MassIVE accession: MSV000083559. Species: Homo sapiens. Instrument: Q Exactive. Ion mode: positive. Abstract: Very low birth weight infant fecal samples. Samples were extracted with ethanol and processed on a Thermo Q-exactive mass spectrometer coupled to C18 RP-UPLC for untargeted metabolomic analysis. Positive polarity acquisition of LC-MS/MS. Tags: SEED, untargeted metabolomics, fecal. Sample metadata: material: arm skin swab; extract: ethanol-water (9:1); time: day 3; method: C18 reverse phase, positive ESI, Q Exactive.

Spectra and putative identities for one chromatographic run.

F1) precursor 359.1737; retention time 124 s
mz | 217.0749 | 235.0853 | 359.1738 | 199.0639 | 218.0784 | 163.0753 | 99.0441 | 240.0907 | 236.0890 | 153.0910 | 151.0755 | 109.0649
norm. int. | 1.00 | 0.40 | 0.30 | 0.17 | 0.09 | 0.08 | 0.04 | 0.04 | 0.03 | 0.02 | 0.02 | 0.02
No annotation.

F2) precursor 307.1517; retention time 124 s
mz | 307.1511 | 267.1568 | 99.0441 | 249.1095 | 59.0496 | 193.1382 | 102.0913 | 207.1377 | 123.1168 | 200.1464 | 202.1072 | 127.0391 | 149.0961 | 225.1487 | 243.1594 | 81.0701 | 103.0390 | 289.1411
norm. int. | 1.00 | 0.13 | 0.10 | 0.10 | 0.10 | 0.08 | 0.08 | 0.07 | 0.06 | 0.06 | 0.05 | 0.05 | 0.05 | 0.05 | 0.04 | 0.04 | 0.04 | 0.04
Likely formula C15H24O5 ([M+Na]+, ion C15H24NaO5+).
Annotated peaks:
- m/z 59.0496 C3H7O+
- m/z 81.0701 C6H9+
- m/z 99.0441 C5H7O2+
- m/z 103.0390 C4H7O3+
- m/z 123.1168 C9H15+
- m/z 127.0391 C6H7O3+
- m/z 149.0961 C10H13O+
- m/z 207.1377 C13H19O2+
- m/z 225.1487 C13H21O3+
- m/z 243.1594 C13H23O4+
- m/z 249.1095 C12H18NaO4+
- m/z 289.1411 C15H22NaO4+
- m/z 307.1511 precursor

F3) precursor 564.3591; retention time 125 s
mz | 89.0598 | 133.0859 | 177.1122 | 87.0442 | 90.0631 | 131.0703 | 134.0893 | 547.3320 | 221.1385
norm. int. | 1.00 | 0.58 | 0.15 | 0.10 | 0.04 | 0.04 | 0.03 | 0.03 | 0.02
C24H50O13, seen as [M+NH4]+. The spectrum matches dodecaethylene glycol, OCCOCCOCCOCCOCCOCCOCCOCCOCCOCCOCCOCCO (MSI level 2). (Organic oxygen compounds / Organooxygen compounds).
Annotated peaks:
- m/z 87.0442 C4H7O2+
- m/z 89.0598 C4H9O2+ (piece *CCOCCO)
- m/z 131.0703 C6H11O3+
- m/z 133.0859 C6H13O3+ (piece *CCOCCOCCO)
- m/z 177.1122 C8H17O4+ (piece *CCOCCOCCOCCO)
- m/z 221.1385 C10H21O5+ (piece *CCOCCOCCOCCOCCO)
- m/z 547.3320 C24H51O13+

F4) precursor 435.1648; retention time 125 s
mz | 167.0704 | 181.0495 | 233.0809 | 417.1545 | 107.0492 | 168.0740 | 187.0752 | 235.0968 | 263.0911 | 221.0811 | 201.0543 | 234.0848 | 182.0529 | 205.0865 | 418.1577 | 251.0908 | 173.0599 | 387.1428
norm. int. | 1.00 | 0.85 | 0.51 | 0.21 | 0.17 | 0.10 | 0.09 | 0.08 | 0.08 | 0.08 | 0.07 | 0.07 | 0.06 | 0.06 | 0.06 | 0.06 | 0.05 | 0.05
Likely formula C22H26O9 ([M+H]+, ion C22H27O9+). Likely class: Furanoid lignans.
Possible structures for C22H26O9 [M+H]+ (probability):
- 45% Ciwujiatone, COc1cc(C(=O)C2COC(c3cc(OC)c(O)c(OC)c3)C2CO)cc(OC)c1O
- 3% COc1cc(C2OCC3C2COC3(O)c2cc(OC)c(O)c(OC)c2)cc(OC)c1O (in silico)
- 52% not listed
Annotated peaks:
- m/z 107.0492 C7H7O+
- m/z 167.0704 C9H11O3+
- m/z 173.0599 C11H9O2+
- m/z 181.0495 C9H9O4+
- m/z 187.0752 C12H11O2+
- m/z 201.0543 C12H9O3+
- m/z 205.0865 C12H13O3+
- m/z 221.0811 C12H13O4+
- m/z 233.0809 C13H13O4+
- m/z 235.0968 C13H15O4+
- m/z 251.0908 C13H15O5+
- m/z 263.0911 C14H15O5+
- m/z 387.1428 C21H23O7+
- m/z 417.1545 C22H25O8+

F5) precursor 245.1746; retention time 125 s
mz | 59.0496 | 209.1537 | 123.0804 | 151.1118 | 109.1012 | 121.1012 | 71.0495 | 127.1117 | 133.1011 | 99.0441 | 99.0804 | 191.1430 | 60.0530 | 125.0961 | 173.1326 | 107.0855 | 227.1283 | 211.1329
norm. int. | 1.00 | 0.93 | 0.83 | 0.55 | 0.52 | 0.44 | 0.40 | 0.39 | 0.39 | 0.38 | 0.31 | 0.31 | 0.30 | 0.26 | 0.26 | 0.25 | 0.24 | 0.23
Likely formula C13H24O4 ([M+H]+, ion C13H25O4+).
Annotated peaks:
- m/z 59.0496 C3H7O+
- m/z 71.0495 C4H7O+
- m/z 99.0441 C5H7O2+
- m/z 99.0804 C6H11O+
- m/z 107.0855 C8H11+
- m/z 109.1012 C8H13+
- m/z 121.1012 C9H13+
- m/z 123.0804 C8H11O+
- m/z 125.0961 C8H13O+
- m/z 127.1117 C8H15O+
- m/z 133.1011 C10H13+
- m/z 151.1118 C10H15O+
- m/z 173.1326 C13H17+
- m/z 191.1430 C13H19O+
- m/z 209.1537 C13H21O2+
- m/z 211.1329 C12H19O3+
